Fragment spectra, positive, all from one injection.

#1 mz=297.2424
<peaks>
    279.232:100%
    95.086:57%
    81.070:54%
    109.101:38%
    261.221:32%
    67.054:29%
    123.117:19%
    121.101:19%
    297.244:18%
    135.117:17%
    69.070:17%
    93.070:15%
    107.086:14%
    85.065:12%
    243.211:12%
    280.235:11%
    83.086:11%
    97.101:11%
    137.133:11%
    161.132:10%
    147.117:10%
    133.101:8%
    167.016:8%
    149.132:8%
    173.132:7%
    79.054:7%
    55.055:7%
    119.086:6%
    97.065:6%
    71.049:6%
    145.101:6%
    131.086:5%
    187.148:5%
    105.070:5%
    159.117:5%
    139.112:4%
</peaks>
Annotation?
The ion is C18H33O3+. RT = 4.6 min.
Assigned peaks: 297.244 C18H33O3+ (precursor); 279.232 C18H31O2+ (loss of H2O); 261.221 C18H29O+ (loss of 2 H2O); 243.211 C18H27+ (loss of 3 H2O); 161.132 C12H17+; 159.117 C12H15+; 149.132 C11H17+; 147.117 C11H15+; 145.101 C11H13+; 139.112 C9H15O+; 137.133 C10H17+; 135.117 C10H15+; 133.101 C10H13+; 131.086 C10H11+; 123.117 C9H15+; 121.101 C9H13+; 119.086 C9H11+; 109.101 C8H13+; 107.086 C8H11+; 105.070 C8H9+; 97.101 C7H13+; 97.065 C6H9O+; 95.086 C7H11+; 93.070 C7H9+; 85.065 C5H9O+; 83.086 C6H11+; 81.070 C6H9+; 79.054 C6H7+; 71.049 C4H7O+; 69.070 C5H9+; 67.054 C5H7+; 55.055 C4H7+

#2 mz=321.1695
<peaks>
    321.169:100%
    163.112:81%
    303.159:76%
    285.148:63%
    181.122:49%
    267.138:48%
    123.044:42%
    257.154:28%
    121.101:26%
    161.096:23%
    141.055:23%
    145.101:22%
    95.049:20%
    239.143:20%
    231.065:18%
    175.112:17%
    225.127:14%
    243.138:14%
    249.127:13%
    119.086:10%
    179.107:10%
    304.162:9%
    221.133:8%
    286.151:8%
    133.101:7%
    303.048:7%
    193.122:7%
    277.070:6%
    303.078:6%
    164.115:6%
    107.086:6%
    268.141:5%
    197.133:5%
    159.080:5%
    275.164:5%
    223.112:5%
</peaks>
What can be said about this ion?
C18H25O5+; most likely C18H24O5 as [M+H]+. No structure assigned. RT = 4.6 min.
Candidates for C18H24O5 [M+H]+, with the chance of each: CC12CCC3C(CCC4(O)C(O)C(=O)C=CC34O)C1CCC2=O (0.04); Tricycloalternarene L, CC(CCC(=O)O)C1=CCC2(C)OC3=C(CC12)C(=O)CCC3O (0.03); Tricycloalternarene a, CC(CCC(=O)O)C1=CCC2(C)OC3=C(CC12)C(=O)C(O)CC3 (0.03); other (0.90)
Assigned peaks: 321.169 C18H25O5+ (precursor); 303.159 C18H23O4+ (loss of H2O); 285.148 C18H21O3+ (loss of 2 H2O); 275.164 C17H23O3+ (loss of CH2O2); 267.138 C18H19O2+ (loss of 3 H2O); 257.154 C17H21O2+ (loss of CH2O2 + H2O); 249.127 C18H17O+ (loss of H8O4); 243.138 C16H19O2+ (loss of C2H6O3); 239.143 C17H19O+ (loss of CH6O4); 225.127 C16H17O+ (loss of C2H8O4); 223.112 C16H15O+ (loss of C2H10O4); 221.133 C17H17+; 197.133 C15H17+; 193.122 C12H17O2+; 181.122 C11H17O2+; 179.107 C11H15O2+; 175.112 C12H15O+; 163.112 C11H15O+; 161.096 C11H13O+; 159.080 C11H11O+; 145.101 C11H13+; 141.055 C7H9O3+; 133.101 C10H13+; 123.044 C7H7O2+; 121.101 C9H13+; 119.086 C9H11+; 107.086 C8H11+; 95.049 C6H7O+

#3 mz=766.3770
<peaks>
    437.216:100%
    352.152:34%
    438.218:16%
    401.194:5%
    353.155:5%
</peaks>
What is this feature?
Unassigned. RT = 4.6 min

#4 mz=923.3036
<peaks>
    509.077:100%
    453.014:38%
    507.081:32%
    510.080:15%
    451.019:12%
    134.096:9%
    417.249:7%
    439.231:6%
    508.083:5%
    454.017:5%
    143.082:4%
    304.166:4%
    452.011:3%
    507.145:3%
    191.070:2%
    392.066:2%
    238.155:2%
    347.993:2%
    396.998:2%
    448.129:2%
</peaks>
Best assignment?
Unassigned. RT = 4.6 min

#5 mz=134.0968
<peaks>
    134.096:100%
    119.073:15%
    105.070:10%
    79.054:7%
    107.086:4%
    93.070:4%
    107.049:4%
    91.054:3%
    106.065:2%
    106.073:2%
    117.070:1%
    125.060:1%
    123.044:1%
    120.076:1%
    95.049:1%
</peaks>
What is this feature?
The ion is C9H12N+. RT = 4.6 min.
Assigned peaks: 134.096 C9H12N+ (precursor); 119.073 C8H9N+•; 117.070 C9H9+ (loss of NH3); 107.086 C8H11+ (loss of HCN); 106.065 C7H8N+ (loss of C2H4); 105.070 C8H9+ (loss of CH3N); 93.070 C7H9+ (loss of C2H3N); 91.054 C7H7+ (loss of C2H5N); 79.054 C6H7+ (loss of C3H5N)

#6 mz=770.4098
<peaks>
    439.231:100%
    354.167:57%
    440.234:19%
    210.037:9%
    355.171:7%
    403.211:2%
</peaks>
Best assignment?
Not annotated. RT = 4.7 min

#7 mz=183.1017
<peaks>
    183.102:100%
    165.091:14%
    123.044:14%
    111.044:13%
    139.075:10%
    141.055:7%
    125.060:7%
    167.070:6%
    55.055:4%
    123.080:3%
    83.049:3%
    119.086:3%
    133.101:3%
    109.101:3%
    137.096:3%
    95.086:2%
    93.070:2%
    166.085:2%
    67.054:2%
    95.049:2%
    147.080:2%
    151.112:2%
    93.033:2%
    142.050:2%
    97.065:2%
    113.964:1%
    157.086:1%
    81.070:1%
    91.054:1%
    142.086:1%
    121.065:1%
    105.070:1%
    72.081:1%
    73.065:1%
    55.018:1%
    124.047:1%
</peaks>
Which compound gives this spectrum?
C10H15O3+; most likely C10H14O3 as [M+H]+. No structure assigned. RT = 4.7 min.
Assigned peaks: 183.102 C10H15O3+ (precursor); 167.070 C9H11O3+ (loss of CH4); 165.091 C10H13O2+ (loss of H2O); 157.086 C8H13O3+ (loss of C2H2); 147.080 C10H11O+ (loss of 2 H2O); 141.055 C7H9O3+ (loss of C3H6); 139.075 C8H11O2+ (loss of C2H4O); 137.096 C9H13O+ (loss of CH2O2); 125.060 C7H9O2+ (loss of C3H6O); 123.080 C8H11O+ (loss of C2H4O2); 123.044 C7H7O2+ (loss of C3H8O); 121.065 C8H9O+ (loss of C2H6O2); 119.086 C9H11+ (loss of CH2O2 + H2O); 111.044 C6H7O2+ (loss of C4H8O); 109.101 C8H13+ (loss of C2H2O3); 105.070 C8H9+ (loss of C2H6O3); 97.065 C6H9O+ (loss of C4H6O2); 95.086 C7H11+ (loss of C3H4O3); 95.049 C6H7O+ (loss of C4H8O2); 93.070 C7H9+ (loss of C3H6O3); 93.033 C6H5O+ (loss of C4H10O2); 91.054 C7H7+ (loss of C3H8O3); 83.049 C5H7O+; 81.070 C6H9+; 73.065 C4H9O+; 67.054 C5H7+; 55.055 C4H7+; 55.018 C3H3O+

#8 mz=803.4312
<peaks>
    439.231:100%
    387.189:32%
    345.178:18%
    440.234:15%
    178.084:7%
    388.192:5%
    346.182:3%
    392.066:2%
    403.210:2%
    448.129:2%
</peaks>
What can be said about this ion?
No confident match or formula. RT = 4.7 min

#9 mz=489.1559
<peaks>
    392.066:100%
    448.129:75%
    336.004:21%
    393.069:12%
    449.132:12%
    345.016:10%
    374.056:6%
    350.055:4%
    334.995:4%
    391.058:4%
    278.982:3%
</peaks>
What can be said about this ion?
Not annotated. RT = 4.7 min

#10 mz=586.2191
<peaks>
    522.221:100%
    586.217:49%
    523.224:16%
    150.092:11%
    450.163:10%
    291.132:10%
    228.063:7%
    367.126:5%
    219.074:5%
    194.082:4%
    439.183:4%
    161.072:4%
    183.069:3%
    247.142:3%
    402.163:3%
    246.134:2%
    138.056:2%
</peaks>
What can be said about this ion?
No confident match or formula. RT = 4.8 min

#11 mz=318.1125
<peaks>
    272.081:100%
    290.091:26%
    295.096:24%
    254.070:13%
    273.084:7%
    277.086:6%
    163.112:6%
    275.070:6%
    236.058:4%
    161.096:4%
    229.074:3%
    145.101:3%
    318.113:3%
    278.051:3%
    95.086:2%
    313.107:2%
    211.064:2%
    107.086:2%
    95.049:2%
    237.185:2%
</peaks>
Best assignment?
No annotation. RT = 4.8 min

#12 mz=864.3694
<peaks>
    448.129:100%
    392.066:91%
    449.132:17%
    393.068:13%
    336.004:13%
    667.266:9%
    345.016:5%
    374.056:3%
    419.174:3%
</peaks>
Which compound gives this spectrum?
No confident match or formula. RT = 4.8 min

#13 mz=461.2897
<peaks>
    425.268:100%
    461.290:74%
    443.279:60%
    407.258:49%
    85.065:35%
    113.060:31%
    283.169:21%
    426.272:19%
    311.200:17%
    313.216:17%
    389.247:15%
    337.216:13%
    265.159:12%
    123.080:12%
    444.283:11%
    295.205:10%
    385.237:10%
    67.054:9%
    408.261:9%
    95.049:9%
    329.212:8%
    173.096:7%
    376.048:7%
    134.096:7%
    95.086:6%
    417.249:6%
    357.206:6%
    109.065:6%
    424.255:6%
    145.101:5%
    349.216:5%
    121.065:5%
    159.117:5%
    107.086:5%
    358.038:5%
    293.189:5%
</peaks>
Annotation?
The ion is C27H41O6+. RT = 4.8 min.
Assigned peaks: 461.290 C27H41O6+ (precursor); 443.279 C27H39O5+ (loss of H2O); 425.268 C27H37O4+ (loss of 2 H2O); 407.258 C27H35O3+ (loss of 3 H2O); 389.247 C27H33O2+ (loss of H8O4); 385.237 C24H33O4+ (loss of C3H8O2); 357.206 C22H29O4+; 349.216 C24H29O2+; 329.212 C21H29O3+; 313.216 C21H29O2+; 311.200 C21H27O2+; 295.205 C21H27O+; 283.169 C19H23O2+; 173.096 C12H13O+; 159.117 C12H15+; 145.101 C11H13+; 123.080 C8H11O+; 121.065 C8H9O+; 113.060 C6H9O2+; 109.065 C7H9O+; 107.086 C8H11+; 95.086 C7H11+; 95.049 C6H7O+; 85.065 C5H9O+; 67.054 C5H7+

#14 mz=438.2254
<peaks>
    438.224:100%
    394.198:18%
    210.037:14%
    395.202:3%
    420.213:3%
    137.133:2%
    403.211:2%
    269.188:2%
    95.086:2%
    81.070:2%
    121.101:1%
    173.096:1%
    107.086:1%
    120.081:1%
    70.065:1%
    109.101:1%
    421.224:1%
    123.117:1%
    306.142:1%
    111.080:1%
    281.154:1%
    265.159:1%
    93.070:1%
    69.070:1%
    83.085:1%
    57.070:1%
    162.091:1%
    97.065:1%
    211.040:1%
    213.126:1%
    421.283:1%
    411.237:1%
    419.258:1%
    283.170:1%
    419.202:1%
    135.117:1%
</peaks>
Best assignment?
C24H33NNaO5+; most likely C24H33NO5 as [M+Na]+. No structure assigned. RT = 4.9 min.
Assigned peaks: 438.224 C24H33NNaO5+ (precursor); 394.198 C22H29NNaO4+ (loss of C2H4O); 283.170 C19H23O2+; 281.154 C19H21O2+; 269.188 C17H26NaO+; 265.159 C19H21O+; 213.126 C13H18NaO+; 210.037 C7H9NNaO5+; 173.096 C12H13O+; 162.091 C10H12NO+; 137.133 C10H17+; 135.117 C10H15+; 123.117 C9H15+; 121.101 C9H13+; 120.081 C8H10N+; 111.080 C7H11O+; 109.101 C8H13+; 107.086 C8H11+; 97.065 C6H9O+; 95.086 C7H11+; 93.070 C7H9+; 83.085 C6H11+; 81.070 C6H9+; 70.065 C4H8N+; 69.070 C5H9+; 57.070 C4H9+

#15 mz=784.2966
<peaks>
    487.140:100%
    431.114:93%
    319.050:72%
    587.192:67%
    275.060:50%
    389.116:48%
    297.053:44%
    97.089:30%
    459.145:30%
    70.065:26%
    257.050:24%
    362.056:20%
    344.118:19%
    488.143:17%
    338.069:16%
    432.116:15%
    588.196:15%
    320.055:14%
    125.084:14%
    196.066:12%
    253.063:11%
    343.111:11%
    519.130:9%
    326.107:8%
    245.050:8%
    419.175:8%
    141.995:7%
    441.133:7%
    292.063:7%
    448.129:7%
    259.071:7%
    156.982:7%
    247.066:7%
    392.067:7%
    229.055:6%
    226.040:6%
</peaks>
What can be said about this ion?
No confident match or formula. RT = 4.9 min

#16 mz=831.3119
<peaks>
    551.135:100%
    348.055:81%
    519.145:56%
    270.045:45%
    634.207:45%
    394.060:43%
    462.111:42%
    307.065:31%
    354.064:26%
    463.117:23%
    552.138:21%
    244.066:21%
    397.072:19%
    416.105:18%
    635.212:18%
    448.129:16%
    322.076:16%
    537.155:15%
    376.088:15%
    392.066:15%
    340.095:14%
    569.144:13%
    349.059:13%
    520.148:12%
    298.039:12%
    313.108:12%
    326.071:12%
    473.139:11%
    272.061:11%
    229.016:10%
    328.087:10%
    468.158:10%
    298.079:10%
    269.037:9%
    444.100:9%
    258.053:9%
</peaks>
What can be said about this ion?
No annotation. RT = 4.9 min

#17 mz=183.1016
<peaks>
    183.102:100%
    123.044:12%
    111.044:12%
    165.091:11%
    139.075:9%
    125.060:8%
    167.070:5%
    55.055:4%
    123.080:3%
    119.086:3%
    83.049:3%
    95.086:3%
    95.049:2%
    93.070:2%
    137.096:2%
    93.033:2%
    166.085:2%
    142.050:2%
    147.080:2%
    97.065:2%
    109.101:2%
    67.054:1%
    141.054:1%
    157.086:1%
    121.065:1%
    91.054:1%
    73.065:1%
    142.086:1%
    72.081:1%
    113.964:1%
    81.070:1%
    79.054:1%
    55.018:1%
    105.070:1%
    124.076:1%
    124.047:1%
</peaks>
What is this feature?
C10H15O3+; most likely C10H14O3 as [M+H]+. No structure assigned. RT = 4.9 min.
Assigned peaks: 183.102 C10H15O3+ (precursor); 167.070 C9H11O3+ (loss of CH4); 165.091 C10H13O2+ (loss of H2O); 157.086 C8H13O3+ (loss of C2H2); 147.080 C10H11O+ (loss of 2 H2O); 141.054 C7H9O3+ (loss of C3H6); 139.075 C8H11O2+ (loss of C2H4O); 137.096 C9H13O+ (loss of CH2O2); 125.060 C7H9O2+ (loss of C3H6O); 123.080 C8H11O+ (loss of C2H4O2); 123.044 C7H7O2+ (loss of C3H8O); 121.065 C8H9O+ (loss of C2H6O2); 119.086 C9H11+ (loss of CH2O2 + H2O); 111.044 C6H7O2+ (loss of C4H8O); 109.101 C8H13+ (loss of C2H2O3); 105.070 C8H9+ (loss of C2H6O3); 97.065 C6H9O+ (loss of C4H6O2); 95.086 C7H11+ (loss of C3H4O3); 95.049 C6H7O+ (loss of C4H8O2); 93.070 C7H9+ (loss of C3H6O3); 93.033 C6H5O+ (loss of C4H10O2); 91.054 C7H7+ (loss of C3H8O3); 83.049 C5H7O+; 81.070 C6H9+; 79.054 C6H7+; 73.065 C4H9O+; 67.054 C5H7+; 55.055 C4H7+; 55.018 C3H3O+

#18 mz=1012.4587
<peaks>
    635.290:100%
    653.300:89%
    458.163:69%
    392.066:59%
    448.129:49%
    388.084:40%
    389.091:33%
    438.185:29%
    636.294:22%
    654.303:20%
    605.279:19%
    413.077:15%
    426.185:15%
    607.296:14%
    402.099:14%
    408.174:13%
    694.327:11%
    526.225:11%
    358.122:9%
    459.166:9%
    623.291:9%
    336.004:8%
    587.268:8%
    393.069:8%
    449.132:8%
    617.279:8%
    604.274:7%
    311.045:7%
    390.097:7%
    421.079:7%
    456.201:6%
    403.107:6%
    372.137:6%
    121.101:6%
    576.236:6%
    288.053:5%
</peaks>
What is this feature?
Not annotated. RT = 4.9 min

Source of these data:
Organism: Alternaria
MS platform: Q Exactive
Study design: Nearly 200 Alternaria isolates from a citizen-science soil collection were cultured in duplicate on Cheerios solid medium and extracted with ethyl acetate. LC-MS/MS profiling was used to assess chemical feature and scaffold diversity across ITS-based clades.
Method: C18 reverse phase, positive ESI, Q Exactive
Material: fungal culture extract
Time: 3 weeks
Extract: ethyl acetate
Study: Chemical and Genetic Fungal Diversity
